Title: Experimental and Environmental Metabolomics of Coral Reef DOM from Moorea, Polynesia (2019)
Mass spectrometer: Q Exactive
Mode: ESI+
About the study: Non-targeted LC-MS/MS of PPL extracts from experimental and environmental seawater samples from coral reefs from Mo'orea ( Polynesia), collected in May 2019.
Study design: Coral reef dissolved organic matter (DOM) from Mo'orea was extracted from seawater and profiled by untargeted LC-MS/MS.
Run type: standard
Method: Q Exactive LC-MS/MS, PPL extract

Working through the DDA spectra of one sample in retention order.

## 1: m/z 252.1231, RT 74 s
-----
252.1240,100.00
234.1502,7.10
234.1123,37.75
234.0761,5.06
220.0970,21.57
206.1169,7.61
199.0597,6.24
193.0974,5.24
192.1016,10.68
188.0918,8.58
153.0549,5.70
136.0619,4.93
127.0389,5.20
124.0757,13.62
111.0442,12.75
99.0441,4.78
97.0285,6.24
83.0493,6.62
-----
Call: C13H18NO4+; most likely C13H17NO4 as [M+H]+. No structure assigned. Estimated probability 0.89.
Peak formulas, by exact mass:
  83.0493: C5H7O+
  97.0285: C5H5O2+
  99.0441: C5H7O2+
  111.0442: C6H7O2+
  124.0757: C7H10NO+
  127.0389: C6H7O3+
  153.0549: C8H9O3+
  188.0918: C8H14NO4+
  192.1016: C11H14NO2+
  206.1169: C12H16NO2+
  220.0970: C12H14NO3+
  234.1123: C13H16NO3+
  252.1240: precursor

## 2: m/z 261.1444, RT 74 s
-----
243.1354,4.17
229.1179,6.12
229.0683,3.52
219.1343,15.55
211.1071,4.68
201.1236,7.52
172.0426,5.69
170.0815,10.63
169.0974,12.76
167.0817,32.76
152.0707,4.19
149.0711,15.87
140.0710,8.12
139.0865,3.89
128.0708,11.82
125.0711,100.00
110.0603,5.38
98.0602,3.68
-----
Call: C11H21N2O5+; most likely C11H20N2O5 as [M+H]+. No structure assigned. Estimated probability 0.91.
Peak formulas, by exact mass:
  110.0603: C6H8NO+
  125.0711: C6H9N2O+
  128.0708: C6H10NO2+
  140.0710: C7H10NO2+
  149.0711: C8H9N2O+
  152.0707: C8H10NO2+
  167.0817: C8H11N2O2+
  169.0974: C8H13N2O2+
  170.0815: C8H12NO3+
  201.1236: C9H17N2O3+
  211.1071: C10H15N2O3+
  219.1343: C9H19N2O4+
  229.1179: C10H17N2O4+

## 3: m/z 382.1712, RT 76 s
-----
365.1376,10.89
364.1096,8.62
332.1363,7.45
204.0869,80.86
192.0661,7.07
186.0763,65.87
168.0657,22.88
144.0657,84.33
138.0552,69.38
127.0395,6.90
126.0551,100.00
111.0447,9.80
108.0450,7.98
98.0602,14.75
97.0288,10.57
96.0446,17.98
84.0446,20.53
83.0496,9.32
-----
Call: C15H28NO10+; most likely C15H27NO10 as [M+H]+. No structure assigned. Class: Organooxygen compounds. Estimated probability 0.98.
Peak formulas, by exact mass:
  83.0496: C5H7O+
  84.0446: C4H6NO+
  96.0446: C5H6NO+
  97.0288: C5H5O2+
  98.0602: C5H8NO+
  108.0450: C6H6NO+
  111.0447: C6H7O2+
  126.0551: C6H8NO2+
  127.0395: C6H7O3+
  138.0552: C7H8NO2+
  144.0657: C6H10NO3+
  168.0657: C8H10NO3+
  186.0763: C8H12NO4+
  192.0661: C10H10NO3+
  204.0869: C8H14NO5+

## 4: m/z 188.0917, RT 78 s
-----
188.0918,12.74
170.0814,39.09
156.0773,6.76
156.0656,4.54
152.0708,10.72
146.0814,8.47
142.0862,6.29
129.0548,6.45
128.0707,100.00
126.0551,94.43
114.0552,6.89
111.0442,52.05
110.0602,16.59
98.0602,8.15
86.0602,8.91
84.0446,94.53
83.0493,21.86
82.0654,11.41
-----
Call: The ion is C8H14NO4+. Class: Organooxygen compounds. Estimated probability 1.00.
Peak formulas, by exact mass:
  82.0654: C5H8N+
  83.0493: C5H7O+
  84.0446: C4H6NO+
  86.0602: C4H8NO+
  98.0602: C5H8NO+
  110.0602: C6H8NO+
  111.0442: C6H7O2+
  114.0552: C5H8NO2+
  126.0551: C6H8NO2+
  128.0707: C6H10NO2+
  129.0548: C6H9O3+
  142.0862: C7H12NO2+
  146.0814: C6H12NO3+
  152.0708: C8H10NO2+
  156.0656: C7H10NO3+
  170.0814: C8H12NO3+
  188.0918: precursor

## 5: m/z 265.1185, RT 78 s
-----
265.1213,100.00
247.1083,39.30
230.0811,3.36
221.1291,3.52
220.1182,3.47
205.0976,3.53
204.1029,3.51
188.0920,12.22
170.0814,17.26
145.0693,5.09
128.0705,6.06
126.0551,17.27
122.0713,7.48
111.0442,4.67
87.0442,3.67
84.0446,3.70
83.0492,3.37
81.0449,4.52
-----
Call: Unknown.

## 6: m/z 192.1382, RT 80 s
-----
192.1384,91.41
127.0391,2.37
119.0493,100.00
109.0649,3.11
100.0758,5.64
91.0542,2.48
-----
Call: The ion is C12H18NO+. Class: Benzene and substituted derivatives. Estimated probability 1.00.
Peak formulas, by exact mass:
  100.0758: C5H10NO+
  119.0493: C8H7O+
  192.1384: precursor

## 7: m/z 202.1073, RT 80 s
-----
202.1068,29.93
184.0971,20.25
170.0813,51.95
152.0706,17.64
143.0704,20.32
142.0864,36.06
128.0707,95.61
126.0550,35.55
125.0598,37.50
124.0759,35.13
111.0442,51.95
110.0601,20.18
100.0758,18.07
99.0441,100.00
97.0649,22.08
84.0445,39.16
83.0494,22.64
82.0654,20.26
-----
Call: The ion is C9H16NO4+. Estimated probability 1.00.
Peak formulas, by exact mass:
  82.0654: C5H8N+
  83.0494: C5H7O+
  84.0445: C4H6NO+
  97.0649: C6H9O+
  99.0441: C5H7O2+
  100.0758: C5H10NO+
  110.0601: C6H8NO+
  111.0442: C6H7O2+
  124.0759: C7H10NO+
  125.0598: C7H9O2+
  126.0550: C6H8NO2+
  128.0707: C6H10NO2+
  142.0864: C7H12NO2+
  143.0704: C7H11O3+
  152.0706: C8H10NO2+
  170.0813: C8H12NO3+
  184.0971: C9H14NO3+
  202.1068: precursor

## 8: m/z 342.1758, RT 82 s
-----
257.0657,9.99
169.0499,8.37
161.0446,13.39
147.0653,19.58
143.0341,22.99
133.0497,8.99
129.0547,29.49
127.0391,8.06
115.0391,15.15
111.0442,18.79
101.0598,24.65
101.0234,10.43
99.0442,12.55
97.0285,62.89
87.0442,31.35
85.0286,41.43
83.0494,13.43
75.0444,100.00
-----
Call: C13H28NO9+; most likely C13H24O9 as [M+NH4]+. No structure assigned. Class: Organooxygen compounds. Estimated probability 0.92.
Peak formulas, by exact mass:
  75.0444: C3H7O2+
  83.0494: C5H7O+
  85.0286: C4H5O2+
  87.0442: C4H7O2+
  97.0285: C5H5O2+
  99.0442: C5H7O2+
  101.0234: C4H5O3+
  101.0598: C5H9O2+
  111.0442: C6H7O2+
  115.0391: C5H7O3+
  127.0391: C6H7O3+
  129.0547: C6H9O3+
  133.0497: C5H9O4+
  143.0341: C6H7O4+
  147.0653: C6H11O4+
  161.0446: C6H9O5+
  169.0499: C8H9O4+

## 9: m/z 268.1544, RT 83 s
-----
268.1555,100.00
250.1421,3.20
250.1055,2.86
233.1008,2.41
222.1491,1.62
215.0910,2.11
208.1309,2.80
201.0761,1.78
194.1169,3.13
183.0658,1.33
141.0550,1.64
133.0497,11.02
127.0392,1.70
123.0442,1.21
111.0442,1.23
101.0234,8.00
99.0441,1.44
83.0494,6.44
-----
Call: The ion is C14H22NO4+. Estimated probability 1.00.
Peak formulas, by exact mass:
  83.0494: C5H7O+
  99.0441: C5H7O2+
  101.0234: C4H5O3+
  111.0442: C6H7O2+
  123.0442: C7H7O2+
  127.0392: C6H7O3+
  133.0497: C5H9O4+
  141.0550: C7H9O3+
  183.0658: C9H11O4+
  194.1169: C11H16NO2+
  222.1491: C13H20NO2+
  268.1555: precursor

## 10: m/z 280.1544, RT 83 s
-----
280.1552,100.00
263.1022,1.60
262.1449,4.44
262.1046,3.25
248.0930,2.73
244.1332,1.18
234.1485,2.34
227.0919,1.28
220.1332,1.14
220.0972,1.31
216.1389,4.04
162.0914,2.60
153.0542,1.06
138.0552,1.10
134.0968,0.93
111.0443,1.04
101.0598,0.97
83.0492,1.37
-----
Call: The ion is C15H22NO4+. Estimated probability 0.99.
Peak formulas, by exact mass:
  83.0492: C5H7O+
  101.0598: C5H9O2+
  111.0443: C6H7O2+
  134.0968: C9H12N+
  138.0552: C7H8NO2+
  153.0542: C8H9O3+
  162.0914: C10H12NO+
  216.1389: C14H18NO+
  220.0972: C12H14NO3+
  220.1332: C13H18NO2+
  234.1485: C14H20NO2+
  244.1332: C15H18NO2+
  262.1449: C15H20NO3+
  280.1552: precursor

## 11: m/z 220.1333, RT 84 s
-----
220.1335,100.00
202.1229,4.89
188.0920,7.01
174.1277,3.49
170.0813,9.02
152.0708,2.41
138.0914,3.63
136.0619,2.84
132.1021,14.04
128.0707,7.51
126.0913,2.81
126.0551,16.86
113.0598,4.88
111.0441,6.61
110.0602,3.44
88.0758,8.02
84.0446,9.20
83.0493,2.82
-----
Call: The ion is C13H18NO2+. Estimated probability 0.98.
Peak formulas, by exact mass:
  83.0493: C5H7O+
  84.0446: C4H6NO+
  88.0758: C4H10NO+
  110.0602: C6H8NO+
  111.0441: C6H7O2+
  113.0598: C6H9O2+
  126.0551: C6H8NO2+
  126.0913: C7H12NO+
  128.0707: C6H10NO2+
  132.1021: C6H14NO2+
  138.0914: C8H12NO+
  152.0708: C8H10NO2+
  174.1277: C12H16N+
  202.1229: C13H16NO+
  220.1335: precursor

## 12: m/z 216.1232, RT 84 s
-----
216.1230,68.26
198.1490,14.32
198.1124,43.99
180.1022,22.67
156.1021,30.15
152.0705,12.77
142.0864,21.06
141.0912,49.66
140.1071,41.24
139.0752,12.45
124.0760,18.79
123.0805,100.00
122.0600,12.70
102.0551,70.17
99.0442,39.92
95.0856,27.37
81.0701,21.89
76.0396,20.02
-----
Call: The ion is C10H18NO4+. Class: Carboxylic acids and derivatives. Estimated probability 1.00.
Peak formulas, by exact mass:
  76.0396: C2H6NO2+
  81.0701: C6H9+
  95.0856: C7H11+
  99.0442: C5H7O2+
  102.0551: C4H8NO2+
  122.0600: C7H8NO+
  123.0805: C8H11O+
  124.0760: C7H10NO+
  139.0752: C8H11O2+
  140.1071: C8H14NO+
  141.0912: C8H13O2+
  142.0864: C7H12NO2+
  152.0705: C8H10NO2+
  156.1021: C8H14NO2+
  180.1022: C10H14NO2+
  198.1124: C10H16NO3+
  216.1230: precursor

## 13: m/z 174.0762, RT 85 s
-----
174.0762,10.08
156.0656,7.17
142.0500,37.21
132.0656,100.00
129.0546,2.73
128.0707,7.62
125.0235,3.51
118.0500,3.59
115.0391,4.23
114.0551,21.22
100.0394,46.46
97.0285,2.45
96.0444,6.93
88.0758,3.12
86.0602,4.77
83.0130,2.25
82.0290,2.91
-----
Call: C7H12NO4+; most likely C7H11NO4 as [M+H]+. No structure assigned. Estimated probability 0.90.
Peak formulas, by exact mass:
  86.0602: C4H8NO+
  96.0444: C5H6NO+
  100.0394: C4H6NO2+
  114.0551: C5H8NO2+
  115.0391: C5H7O3+
  128.0707: C6H10NO2+
  132.0656: C5H10NO3+
  142.0500: C6H8NO3+
  156.0656: C7H10NO3+
  174.0762: precursor

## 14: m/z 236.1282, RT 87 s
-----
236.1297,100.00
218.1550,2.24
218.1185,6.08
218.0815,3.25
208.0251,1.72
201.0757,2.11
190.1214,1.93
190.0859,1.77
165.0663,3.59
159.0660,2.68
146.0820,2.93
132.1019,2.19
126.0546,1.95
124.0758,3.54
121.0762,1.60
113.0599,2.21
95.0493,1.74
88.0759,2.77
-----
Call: The ion is C13H18NO3+. Estimated probability 0.96.
Peak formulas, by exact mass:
  88.0759: C4H10NO+
  95.0493: C6H7O+
  113.0599: C6H9O2+
  124.0758: C7H10NO+
  126.0546: C6H8NO2+
  132.1019: C6H14NO2+
  146.0820: C6H12NO3+
  190.0859: C11H12NO2+
  218.1185: C13H16NO2+
  236.1297: precursor

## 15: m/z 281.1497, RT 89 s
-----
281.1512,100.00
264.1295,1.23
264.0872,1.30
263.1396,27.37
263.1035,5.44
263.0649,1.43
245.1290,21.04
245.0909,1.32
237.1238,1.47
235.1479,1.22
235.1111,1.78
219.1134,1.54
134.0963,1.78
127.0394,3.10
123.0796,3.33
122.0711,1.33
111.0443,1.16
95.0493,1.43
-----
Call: The ion is C14H21N2O4+. Estimated probability 1.00.
Peak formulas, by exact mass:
  95.0493: C6H7O+
  111.0443: C6H7O2+
  127.0394: C6H7O3+
  134.0963: C9H12N+
  219.1134: C12H15N2O2+
  237.1238: C12H17N2O3+
  245.1290: C14H17N2O2+
  263.1396: C14H19N2O3+
  281.1512: precursor

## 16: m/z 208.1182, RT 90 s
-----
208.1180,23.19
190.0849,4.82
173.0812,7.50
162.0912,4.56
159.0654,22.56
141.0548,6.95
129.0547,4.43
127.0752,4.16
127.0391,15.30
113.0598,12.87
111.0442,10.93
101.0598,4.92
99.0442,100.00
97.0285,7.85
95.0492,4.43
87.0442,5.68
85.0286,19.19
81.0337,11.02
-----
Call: C8H18NO5+; most likely C8H14O5 as [M+NH4]+. No structure assigned. Estimated probability 0.93.
Peak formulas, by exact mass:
  81.0337: C5H5O+
  85.0286: C4H5O2+
  87.0442: C4H7O2+
  95.0492: C6H7O+
  97.0285: C5H5O2+
  99.0442: C5H7O2+
  101.0598: C5H9O2+
  111.0442: C6H7O2+
  113.0598: C6H9O2+
  127.0391: C6H7O3+
  127.0752: C7H11O2+
  129.0547: C6H9O3+
  141.0548: C7H9O3+
  159.0654: C7H11O4+
  173.0812: C8H13O4+
  208.1180: precursor

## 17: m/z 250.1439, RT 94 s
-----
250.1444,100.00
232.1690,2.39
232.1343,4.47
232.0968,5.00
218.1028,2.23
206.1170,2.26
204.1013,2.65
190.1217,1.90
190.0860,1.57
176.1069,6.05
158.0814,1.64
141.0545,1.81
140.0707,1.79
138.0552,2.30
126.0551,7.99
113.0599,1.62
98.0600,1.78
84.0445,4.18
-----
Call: The ion is C14H20NO3+. Estimated probability 1.00.
Peak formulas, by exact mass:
  84.0445: C4H6NO+
  98.0600: C5H8NO+
  113.0599: C6H9O2+
  126.0551: C6H8NO2+
  138.0552: C7H8NO2+
  140.0707: C7H10NO2+
  141.0545: C7H9O3+
  158.0814: C7H12NO3+
  176.1069: C11H14NO+
  190.0860: C11H12NO2+
  204.1013: C12H14NO2+
  206.1170: C12H16NO2+
  232.1343: C14H18NO2+
  250.1444: precursor

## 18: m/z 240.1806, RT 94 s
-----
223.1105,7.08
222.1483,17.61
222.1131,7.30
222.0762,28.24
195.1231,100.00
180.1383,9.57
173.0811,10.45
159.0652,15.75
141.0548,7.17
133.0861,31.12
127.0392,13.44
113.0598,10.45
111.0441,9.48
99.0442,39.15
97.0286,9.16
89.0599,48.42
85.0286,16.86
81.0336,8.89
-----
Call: C10H26NO5+; most likely C10H22O5 as [M+NH4]+. No structure assigned. Estimated probability 0.91.
Peak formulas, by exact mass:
  81.0336: C5H5O+
  85.0286: C4H5O2+
  89.0599: C4H9O2+
  97.0286: C5H5O2+
  99.0442: C5H7O2+
  111.0441: C6H7O2+
  113.0598: C6H9O2+
  195.1231: C8H19O5+

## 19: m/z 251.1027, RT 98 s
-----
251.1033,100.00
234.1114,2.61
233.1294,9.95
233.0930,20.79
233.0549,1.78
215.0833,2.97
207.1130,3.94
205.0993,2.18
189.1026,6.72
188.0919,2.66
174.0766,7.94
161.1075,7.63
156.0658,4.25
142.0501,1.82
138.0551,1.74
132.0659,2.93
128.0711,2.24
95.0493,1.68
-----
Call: The ion is C12H15N2O4+. Estimated probability 0.99.
Peak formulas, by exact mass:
  95.0493: C6H7O+
  128.0711: C6H10NO2+
  132.0659: C5H10NO3+
  138.0551: C7H8NO2+
  142.0501: C6H8NO3+
  156.0658: C7H10NO3+
  161.1075: C10H13N2+
  174.0766: C7H12NO4+
  189.1026: C11H13N2O+
  207.1130: C11H15N2O2+
  233.0930: C12H13N2O3+
  251.1033: precursor

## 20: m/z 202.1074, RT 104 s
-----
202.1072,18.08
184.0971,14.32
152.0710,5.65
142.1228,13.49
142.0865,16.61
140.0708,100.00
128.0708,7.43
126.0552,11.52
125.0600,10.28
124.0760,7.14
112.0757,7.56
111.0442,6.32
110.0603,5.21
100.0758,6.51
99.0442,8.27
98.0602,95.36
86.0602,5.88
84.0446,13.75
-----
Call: The ion is C9H16NO4+. Estimated probability 1.00.
Peak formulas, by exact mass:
  84.0446: C4H6NO+
  86.0602: C4H8NO+
  98.0602: C5H8NO+
  99.0442: C5H7O2+
  100.0758: C5H10NO+
  110.0603: C6H8NO+
  111.0442: C6H7O2+
  112.0757: C6H10NO+
  124.0760: C7H10NO+
  125.0600: C7H9O2+
  126.0552: C6H8NO2+
  128.0708: C6H10NO2+
  140.0708: C7H10NO2+
  142.0865: C7H12NO2+
  152.0710: C8H10NO2+
  184.0971: C9H14NO3+
  202.1072: precursor

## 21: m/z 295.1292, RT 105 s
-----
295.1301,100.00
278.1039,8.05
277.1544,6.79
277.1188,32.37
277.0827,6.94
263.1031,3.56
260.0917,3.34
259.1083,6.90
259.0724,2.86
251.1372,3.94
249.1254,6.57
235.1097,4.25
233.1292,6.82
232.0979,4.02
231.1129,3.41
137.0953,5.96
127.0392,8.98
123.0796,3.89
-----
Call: The ion is C14H19N2O5+. Estimated probability 1.00.
Peak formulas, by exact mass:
  123.0796: C8H11O+
  127.0392: C6H7O3+
  137.0953: C9H13O+
  231.1129: C13H15N2O2+
  232.0979: C13H14NO3+
  233.1292: C13H17N2O2+
  259.1083: C14H15N2O3+
  260.0917: C14H14NO4+
  263.1031: C13H15N2O4+
  277.1188: C14H17N2O4+
  295.1301: precursor

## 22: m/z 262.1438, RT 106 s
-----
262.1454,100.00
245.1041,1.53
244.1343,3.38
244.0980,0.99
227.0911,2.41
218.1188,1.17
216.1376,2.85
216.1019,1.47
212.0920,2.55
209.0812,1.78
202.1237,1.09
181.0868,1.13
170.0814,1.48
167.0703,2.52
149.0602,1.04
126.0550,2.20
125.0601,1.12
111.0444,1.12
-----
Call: The ion is C15H20NO3+. Estimated probability 0.99.
Peak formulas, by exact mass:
  111.0444: C6H7O2+
  125.0601: C7H9O2+
  126.0550: C6H8NO2+
  149.0602: C9H9O2+
  167.0703: C9H11O3+
  170.0814: C8H12NO3+
  181.0868: C10H13O3+
  202.1237: C13H16NO+
  216.1019: C13H14NO2+
  216.1376: C14H18NO+
  218.1188: C13H16NO2+
  244.1343: C15H18NO2+
  262.1454: precursor

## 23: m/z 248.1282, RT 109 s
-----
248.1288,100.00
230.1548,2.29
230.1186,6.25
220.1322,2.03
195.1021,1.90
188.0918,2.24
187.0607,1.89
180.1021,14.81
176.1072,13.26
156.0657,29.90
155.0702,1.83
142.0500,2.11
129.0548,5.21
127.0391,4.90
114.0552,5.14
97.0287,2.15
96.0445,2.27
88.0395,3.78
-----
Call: The ion is C14H18NO3+. Estimated probability 0.98.
Peak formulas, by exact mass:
  88.0395: C3H6NO2+
  96.0445: C5H6NO+
  97.0287: C5H5O2+
  114.0552: C5H8NO2+
  127.0391: C6H7O3+
  129.0548: C6H9O3+
  142.0500: C6H8NO3+
  155.0702: C8H11O3+
  156.0657: C7H10NO3+
  176.1072: C11H14NO+
  180.1021: C10H14NO2+
  195.1021: C11H15O3+
  230.1186: C14H16NO2+
  248.1288: precursor

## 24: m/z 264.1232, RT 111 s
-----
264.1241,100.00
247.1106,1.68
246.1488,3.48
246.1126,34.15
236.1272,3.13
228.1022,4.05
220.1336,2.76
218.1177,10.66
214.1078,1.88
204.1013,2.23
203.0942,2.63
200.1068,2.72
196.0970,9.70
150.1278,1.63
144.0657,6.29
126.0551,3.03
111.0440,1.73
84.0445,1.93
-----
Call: The ion is C14H18NO4+. Estimated probability 1.00.
Peak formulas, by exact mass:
  84.0445: C4H6NO+
  111.0440: C6H7O2+
  126.0551: C6H8NO2+
  144.0657: C6H10NO3+
  150.1278: C10H16N+
  196.0970: C10H14NO3+
  200.1068: C13H14NO+
  204.1013: C12H14NO2+
  214.1078: C10H16NO4+
  218.1177: C13H16NO2+
  220.1336: C13H18NO2+
  228.1022: C14H14NO2+
  246.1126: C14H16NO3+
  264.1241: precursor

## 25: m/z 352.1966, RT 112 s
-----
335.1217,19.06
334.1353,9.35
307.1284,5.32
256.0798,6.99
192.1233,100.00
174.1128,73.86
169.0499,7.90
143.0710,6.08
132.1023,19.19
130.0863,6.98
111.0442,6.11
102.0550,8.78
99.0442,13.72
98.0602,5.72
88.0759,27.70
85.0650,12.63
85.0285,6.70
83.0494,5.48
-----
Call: C15H30NO8+; most likely C15H29NO8 as [M+H]+. No structure assigned. Class: Organooxygen compounds. Estimated probability 0.96.
Peak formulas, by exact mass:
  83.0494: C5H7O+
  85.0285: C4H5O2+
  85.0650: C5H9O+
  88.0759: C4H10NO+
  98.0602: C5H8NO+
  99.0442: C5H7O2+
  102.0550: C4H8NO2+
  111.0442: C6H7O2+
  130.0863: C6H12NO2+
  132.1023: C6H14NO2+
  143.0710: C7H11O3+
  169.0499: C8H9O4+
  174.1128: C8H16NO3+
  192.1233: C8H18NO4+

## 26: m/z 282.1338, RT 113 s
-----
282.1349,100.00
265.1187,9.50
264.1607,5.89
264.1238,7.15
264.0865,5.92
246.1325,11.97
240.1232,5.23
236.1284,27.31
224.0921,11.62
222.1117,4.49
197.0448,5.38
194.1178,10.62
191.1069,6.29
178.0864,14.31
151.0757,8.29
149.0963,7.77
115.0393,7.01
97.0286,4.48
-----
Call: C14H20NO5+; most likely C14H19NO5 as [M+H]+. No structure assigned. Estimated probability 0.96.
Peak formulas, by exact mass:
  97.0286: C5H5O2+
  115.0393: C5H7O3+
  149.0963: C10H13O+
  151.0757: C9H11O2+
  178.0864: C10H12NO2+
  191.1069: C12H15O2+
  194.1178: C11H16NO2+
  197.0448: C9H9O5+
  222.1117: C12H16NO3+
  224.0921: C11H14NO4+
  236.1284: C13H18NO3+
  240.1232: C12H18NO4+
  264.1238: C14H18NO4+
  282.1349: precursor

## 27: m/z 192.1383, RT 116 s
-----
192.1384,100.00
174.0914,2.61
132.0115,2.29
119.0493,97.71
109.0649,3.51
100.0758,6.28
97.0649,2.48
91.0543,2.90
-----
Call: The ion is C12H18NO+. Estimated probability 1.00.
Peak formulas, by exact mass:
  100.0758: C5H10NO+
  119.0493: C8H7O+
  192.1384: precursor

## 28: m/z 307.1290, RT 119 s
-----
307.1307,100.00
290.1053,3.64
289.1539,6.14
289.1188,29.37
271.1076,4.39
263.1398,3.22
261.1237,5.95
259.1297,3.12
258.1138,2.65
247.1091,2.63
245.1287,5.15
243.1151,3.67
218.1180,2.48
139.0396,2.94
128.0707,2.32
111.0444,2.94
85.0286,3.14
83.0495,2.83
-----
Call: The ion is C15H19N2O5+. Estimated probability 1.00.
Peak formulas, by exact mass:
  83.0495: C5H7O+
  85.0286: C4H5O2+
  111.0444: C6H7O2+
  128.0707: C6H10NO2+
  139.0396: C7H7O3+
  218.1180: C13H16NO2+
  245.1287: C14H17N2O2+
  261.1237: C14H17N2O3+
  263.1398: C14H19N2O3+
  271.1076: C15H15N2O3+
  289.1188: C15H17N2O4+
  307.1307: precursor

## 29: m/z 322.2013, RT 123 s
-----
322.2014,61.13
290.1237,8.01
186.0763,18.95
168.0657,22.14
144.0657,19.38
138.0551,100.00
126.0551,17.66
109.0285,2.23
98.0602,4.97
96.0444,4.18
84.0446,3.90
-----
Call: The ion is C18H28NO4+. Estimated probability 0.99.
Peak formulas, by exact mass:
  96.0444: C5H6NO+
  98.0602: C5H8NO+
  126.0551: C6H8NO2+
  138.0551: C7H8NO2+
  144.0657: C6H10NO3+
  168.0657: C8H10NO3+
  186.0763: C8H12NO4+
  322.2014: precursor
